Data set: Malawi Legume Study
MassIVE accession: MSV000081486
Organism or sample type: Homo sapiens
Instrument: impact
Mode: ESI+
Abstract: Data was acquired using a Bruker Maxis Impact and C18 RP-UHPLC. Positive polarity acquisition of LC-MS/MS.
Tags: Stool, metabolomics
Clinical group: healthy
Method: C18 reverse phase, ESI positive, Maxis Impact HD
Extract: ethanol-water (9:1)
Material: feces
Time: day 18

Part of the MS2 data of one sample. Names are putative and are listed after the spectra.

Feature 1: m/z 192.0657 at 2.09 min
LARGE: m/z 146.060 [C9H8NO+ (loss of CH2O2)], 192.066 [C10H10NO3+ precursor]
MEDIUM: m/z 147.064
SMALL: m/z 98.036, 128.050 [C9H6N+ (loss of CH2O2 + H2O)], 167.979
Feature 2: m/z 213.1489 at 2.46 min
LARGE: m/z 135.117 [C10H15+ (loss of C2H6O3)], 195.138 [C12H19O2+ (loss of H2O)]
MEDIUM: m/z 133.100 [C10H13+ (loss of C2H8O3)], 136.120, 149.131 [C11H17+ (loss of CH2O2 + H2O)], 177.129 [C12H17O+ (loss of 2 H2O)], 213.150 [C12H21O3+ precursor]
SMALL: m/z 79.053 [C6H7+], 93.068, 94.075, 99.046, 102.971, 125.989, 139.074, 143.995, 152.110, 178.132, 196.146
Feature 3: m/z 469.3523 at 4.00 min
LARGE: m/z 147.116 [C11H15+], 185.135 [C14H17+], 253.194 [C19H25+], 255.209 [C19H27+], 271.209, 311.238, 379.298 [C27H39O+ (loss of H10O5)], 397.310 [C27H41O2+ (loss of H8O4)], 415.322 [C27H43O3+ (loss of 3 H2O)], 433.336 [C27H45O4+ (loss of 2 H2O)], 469.355 [C27H49O6+ precursor]
MEDIUM: m/z 115.071, 121.102 [C9H13+], 143.110, 175.147 [C13H19+], 211.153, 213.167, 256.210, 281.224, 283.243, 293.228, 301.252, 355.254, 361.292 [C20H41O5+], 380.309, 398.310, 429.262, 430.268
Feature 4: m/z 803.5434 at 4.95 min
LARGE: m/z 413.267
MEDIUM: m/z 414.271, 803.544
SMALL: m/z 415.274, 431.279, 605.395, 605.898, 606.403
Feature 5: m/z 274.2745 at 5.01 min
LARGE: m/z 256.265 [C16H34NO+ (loss of H2O)], 274.273 [C16H36NO2+ precursor]
MEDIUM: m/z 95.087 [C7H11+], 226.248, 238.251 [C16H32N+ (loss of 2 H2O)], 255.253
SMALL: m/z 109.102 [C8H13+], 123.126, 127.113 [C8H15O+], 134.180, 142.058, 149.132 [C11H17+], 185.104, 212.243, 217.083, 224.120, 225.119, 229.048, 229.131, 232.906, 244.117, 249.179, 254.103, 254.253, 257.083, 257.272, 258.105, 259.077
Feature 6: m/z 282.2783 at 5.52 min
LARGE: m/z 282.279 [C18H36NO+ precursor]
MEDIUM: m/z 252.268 [C17H34N+ (loss of CH2O)]
SMALL: m/z 79.053 [C6H7+], 81.068 [C6H9+], 83.086 [C6H11+], 85.062, 85.101 [C6H13+], 95.086 [C7H11+], 97.064 [C6H9O+], 100.075 [C5H10NO+], 105.071 [C8H9+], 107.083, 125.126, 135.112, 136.931, 137.094, 151.157, 154.946, 157.122, 198.100, 221.150, 234.146, 235.843, 253.275, 260.177, 264.269 [C18H34N+ (loss of H2O)], 265.277, 266.279
Feature 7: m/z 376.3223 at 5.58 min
LARGE: m/z 341.282 [C24H37O+ (loss of H2O + NH3)], 356.317, 358.311 [C24H40NO+ (loss of H2O)], 359.319, 376.321 [C24H42NO2+ precursor]
MEDIUM: m/z 81.068 [C6H9+], 83.084 [C6H11+], 123.118 [C9H15+], 135.114, 147.118 [C11H15+], 149.112, 149.131, 152.112, 163.112 [C11H15O+], 173.133 [C13H17+], 175.151, 177.126 [C12H17O+], 191.144 [C13H19O+], 227.178, 248.202 [C16H26NO+], 323.272 [C24H35+ (loss of 2 H2O + NH3)], 331.216, 338.307 [C21H40NO2+ (loss of C3H2)], 341.219, 342.283, 348.660, 357.321, 374.323
Feature 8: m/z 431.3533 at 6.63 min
LARGE: m/z 151.077 [C9H11O2+], 431.350 [C28H47O3+ precursor]
MEDIUM: m/z 191.107 [C12H15O2+], 221.119 [C13H17O3+]
SMALL: m/z 95.078, 97.100 [C7H13+], 98.105, 116.070, 121.104, 123.079 [C8H11O+], 123.117 [C9H15+], 125.132 [C9H17+], 144.985, 152.078, 177.094, 203.108 [C13H15O2+], 205.129, 231.139 [C15H19O2+], 280.266, 281.178, 297.938, 315.226, 342.251, 359.252, 388.251, 413.342 [C28H45O2+ (loss of H2O)], 414.347, 429.788
Feature 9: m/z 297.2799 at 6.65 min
LARGE: m/z 85.100 [C6H13+], 121.101 [C9H13+], 125.096 [C8H13O+], 135.118 [C10H15+], 167.148, 261.261 [C19H33+ (loss of 2 H2O)], 279.267 [C19H35O+ (loss of H2O)]
MEDIUM: m/z 81.068 [C6H9+], 97.101 [C7H13+], 107.085 [C8H11+], 109.102 [C8H13+], 111.083, 111.119, 115.077 [C6H11O2+], 125.130, 139.113 [C9H15O+], 143.105, 149.131 [C11H17+], 163.149 [C12H19+], 179.180 [C13H23+], 182.163, 185.153 [C11H21O2+], 195.177, 209.188, 265.162, 279.234, 280.265, 297.281 [C19H37O2+ precursor]
Feature 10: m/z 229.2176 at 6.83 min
LARGE: m/z 229.218 [C14H29O2+ precursor]
MEDIUM: m/z 85.100 [C6H13+], 89.060, 103.075 [C5H11O2+]
SMALL: m/z 81.066, 83.048 [C5H7O+], 83.085 [C6H11+], 85.067, 86.104, 93.069 [C7H9+], 95.087 [C7H11+], 97.064 [C6H9O+], 97.100 [C7H13+], 101.059 [C5H9O2+], 104.083, 111.118 [C8H15+], 117.090 [C6H13O2+], 118.094, 121.103 [C9H13+], 125.096 [C8H13O+], 131.108 [C7H15O2+ (loss of C7H14)], 139.111, 145.123, 159.138, 173.155, 177.152, 191.181, 205.178
Feature 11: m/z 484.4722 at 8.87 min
LARGE: m/z 466.463 [C30H60NO2+ (loss of H2O)], 484.475 [C30H62NO3+ precursor]
MEDIUM: m/z 200.202 [C12H26NO+], 266.285 [C18H36N+], 284.297 [C18H38NO+], 285.306, 448.454 [C30H58NO+ (loss of 2 H2O)], 467.466
SMALL: m/z 90.977, 95.084, 111.115, 148.936, 150.932, 183.171, 191.107, 214.222, 224.202, 241.255, 256.263, 267.291, 302.298, 317.847, 438.374, 449.449, 468.474, 481.417, 482.303, 482.467
Feature 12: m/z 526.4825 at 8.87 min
LARGE: m/z 236.236 [C16H30N+], 508.469 [C32H62NO3+ (loss of H2O)]
MEDIUM: m/z 184.889, 190.903, 224.217, 224.238 [C15H30N+], 237.246, 254.249 [C16H32NO+], 451.405, 478.460 [C31H60NO2+ (loss of CH4O2)], 490.465 [C32H60NO2+ (loss of 2 H2O)], 508.396, 509.473, 510.484, 523.595
SMALL: m/z 80.018, 83.078, 87.047, 123.115 [C9H15+], 190.869, 191.025, 219.207, 225.239, 264.265, 357.151, 474.566, 490.399, 524.459
Feature 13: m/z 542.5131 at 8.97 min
LARGE: m/z 524.506 [C33H66NO3+ (loss of H2O)], 542.514 [C33H68NO4+ precursor]
MEDIUM: m/z 252.272, 254.249 [C16H32NO+], 270.283, 284.294 [C18H38NO+], 506.489 [C33H64NO2+ (loss of 2 H2O)], 525.509, 540.502
SMALL: m/z 83.087 [C6H11+], 151.083, 153.121, 238.252 [C16H32N+], 240.270 [C16H34N+], 253.284, 256.266 [C16H34NO+], 266.282 [C18H36N+], 268.268, 271.288, 284.259 [C17H34NO2+], 326.327, 336.908, 371.159, 460.776, 507.505, 522.486, 523.467, 526.488 [C32H64NO4+ (loss of CH4)]
Feature 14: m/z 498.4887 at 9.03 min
LARGE: m/z 480.477 [C31H62NO2+ (loss of H2O)], 481.483, 498.488 [C31H64NO3+ precursor]
MEDIUM: m/z 228.230 [C14H30NO+], 252.268 [C17H34N+], 256.265 [C16H34NO+], 270.279 [C17H36NO+], 298.310 [C19H40NO+]
SMALL: m/z 158.965, 162.908, 191.180, 200.199, 226.952, 229.232, 238.251 [C16H32N+], 242.250 [C15H32NO+], 268.302 [C18H38N+], 271.282, 280.299, 281.303, 284.298 [C18H38NO+], 284.815, 299.307, 302.821, 316.321 [C19H42NO2+], 462.470, 463.480, 482.481
Feature 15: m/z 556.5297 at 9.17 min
LARGE: m/z 538.516 [C34H68NO3+ (loss of H2O)], 556.529 [C34H70NO4+ precursor]
MEDIUM: m/z 216.923, 240.270 [C16H34N+], 252.270 [C17H34N+], 266.289, 270.281 [C17H36NO+], 284.293 [C18H38NO+], 521.513, 536.503, 539.521, 554.515, 554.883
SMALL: m/z 80.944, 206.913, 219.090, 253.284, 254.252, 268.264 [C17H34NO+], 279.277, 288.292 [C17H38NO2+], 386.219, 392.251, 520.512 [C34H66NO2+ (loss of 2 H2O)], 524.825, 537.547, 539.408, 553.404
Feature 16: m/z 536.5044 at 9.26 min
LARGE: m/z 262.252 [C18H32N+], 518.493 [C34H64NO2+ (loss of H2O)], 519.497
MEDIUM: m/z 236.237 [C16H30N+], 250.264, 254.255, 263.255, 264.270 [C18H34N+], 280.267, 500.487 [C34H62NO+ (loss of 2 H2O)], 534.493
SMALL: m/z 166.173, 170.054, 217.053, 224.240 [C15H30N+], 253.275, 299.307, 308.266, 311.294 [C20H39O2+], 352.804, 488.482 [C33H62NO+ (loss of CH4O2)], 501.486, 502.481, 518.419, 520.491, 533.427, 533.876, 534.410
Feature 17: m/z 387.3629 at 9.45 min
LARGE: m/z 369.350 [C27H45+ (loss of H2O)]
MEDIUM: m/z 109.101 [C8H13+], 135.117 [C10H15+], 147.117 [C11H15+], 149.131 [C11H17+], 161.133 [C12H17+], 175.146, 201.165 [C15H21+], 243.207, 370.355, 387.360 [C27H47O+ precursor]
SMALL: m/z 85.103 [C6H13+], 93.069 [C7H9+], 95.086 [C7H11+], 111.117 [C8H15+], 123.116 [C9H15+], 127.148 [C9H19+], 133.099, 136.121, 189.164 [C14H21+], 193.194 [C14H25+], 215.182 [C16H23+], 217.193 [C16H25+], 229.200, 244.223, 248.247, 273.265, 385.285
Feature 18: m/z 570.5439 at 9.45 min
LARGE: m/z 284.297 [C18H38NO+], 552.537 [C35H70NO3+ (loss of H2O)], 570.547 [C35H72NO4+ precursor]
MEDIUM: m/z 265.257, 266.287 [C18H36N+], 285.298, 534.528 [C35H68NO2+ (loss of 2 H2O)], 553.538
SMALL: m/z 85.099, 95.083, 98.106, 111.083, 139.148 [C10H19+], 247.241 [C18H31+], 254.286 [C17H36N+], 267.280, 268.264 [C17H34NO+], 268.305, 283.257, 302.306 [C18H40NO2+], 310.272 [C19H36NO2+], 326.301, 328.284 [C19H38NO3+], 551.485, 551.525, 552.602, 554.541, 568.521
Feature 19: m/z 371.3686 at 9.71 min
LARGE: m/z 149.134 [C11H17+], 371.369 [C27H47+ precursor]
MEDIUM: m/z 81.067, 83.085 [C6H11+], 95.084 [C7H11+], 97.100 [C7H13+], 109.100 [C8H13+], 121.101 [C9H13+], 123.118 [C9H15+], 125.133 [C9H17+], 135.117 [C10H15+], 137.132 [C10H17+], 151.147 [C11H19+], 163.149 [C12H19+], 165.167, 177.164 [C13H21+], 191.181 [C14H23+], 203.181 [C15H23+], 205.194 [C15H25+], 217.196 [C16H25+], 247.243 [C18H31+], 261.258 [C19H33+], 275.276 [C20H35+ (loss of C7H12)], 369.351
SMALL: m/z 111.114, 179.177, 193.195 [C14H25+], 221.223

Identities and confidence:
1 (192.0657): C10H10NO3+; most likely C10H9NO3 as [M+H]+. No structure assigned.
Possible structures for C10H9NO3 [M+H]+ (probability): (2-oxo-2,3-dihydro-1H-indol-3-yl)acetic acid, O=C(O)CC1C(O)=Nc2ccccc21: 0.22; 3-oxo-2,4-dihydro-1H-quinoline-2-carboxylic acid, O=C(O)C1Nc2ccccc2CC1=O: 0.06; 2-oxo-1,2,3,4-tetrahydroquinoline-4-carboxylic acid, O=C(O)C1CC(O)=Nc2ccccc21: 0.03; 5-hydroxyindole-3-acetic acid, O=C(O)Cc1c[nH]c2ccc(O)cc12: 0.03; none of these: 0.66
2 (213.1489): C12H21O3+; most likely C12H20O3 as [M+H]+. No structure assigned.
Possible structures for C12H20O3 [M+H]+ (probability): cucurbic acid, CCC=CCC1C(O)CCC1CC(=O)O: 0.49; CCC=CCC1CCC(O)C1CC(=O)O: 0.04; CCCCCC12OC(=O)CC1CCC2O: 0.03; none of these: 0.44
3 (469.3523): Composition C27H49O6+; not identified further. Likely class: Steroids and steroid derivatives.
Possible structures for C27H48O6 [M+H]+ (probability): Scymnol, CC(CCC(O)C(CO)CO)C1CCC2C3C(O)CC4CC(O)CCC4(C)C3CC(O)C12C: 0.14; 5beta-Dermophol, CC(CCCC(O)(CO)CO)C1CCC2C3C(O)CC4CC(O)CCC4(C)C3CC(O)C12C: 0.11; CC(CCC(O)C(C)(O)CO)C1CCC2C3C(O)CC4CC(O)CCC4(C)C3CC(O)C12C: 0.09; CC(O)(CO)CCCC(CO)C1CCC2C3C(O)CC4CC(O)CCC4(C)C3CC(O)C12C (in silico): 0.03; none of these: 0.63
4 (803.5434): Composition C48H76NaO8+; not identified further. Likely class: Steroids and steroid derivatives.
5 (274.2745): Composition C16H36NO2+; not identified further.
6 (282.2783): Composition C18H36NO+; not identified further.
7 (376.3223): Ion formula probably C24H42NO2+.
Possible structures (probability): CC(CCC(N)=O)C1CCC2C3CCC4CC(O)CCC4(C)C3CCC12C as [M+H]+: 0.30; CC(CCC=O)C1CCC2C3CC=C4CC(O)CCC4(C)C3CCC12C as [M+NH4]+: 0.08; CC(CCC(N)=O)C1CCC2C3C(O)CC4CCCCC4(C)C3CCC12C as [M+H]+: 0.03; none of these: 0.59
8 (431.3533): Composition C28H47O3+; not identified further.
9 (297.2799): Composition C19H37O2+; not identified further.
10 (229.2176): [M+H]+ of C14H28O2. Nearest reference: FA 14:0; the fit is partial. The spectrum gives chain length, not branching or attachment site. Belongs to fatty acid.
11 (484.4722): Tentative: Cer 30:0;O2 (C30H61NO3, [M+H]+). Class: ceramide.
12 (526.4825): Composition C32H64NO4+; not identified further.
13 (542.5131): Ion formula probably C33H68NO4+.
14 (498.4887): C31H64NO3+; most likely C31H63NO3 as [M+H]+. No structure assigned. Likely class: Sphingolipids.
15 (556.5297): Ion formula probably C34H70NO4+.
16 (536.5044): Composition C34H66NO3+; not identified further.
17 (387.3629): Composition C27H47O+; not identified further. Likely class: Steroids and steroid derivatives.
18 (570.5439): Lipid Cer 35:0;O3 (C35H71NO4, [M+H]+); chains and positions are not fixed.
19 (371.3686): Composition C27H47+; not identified further.
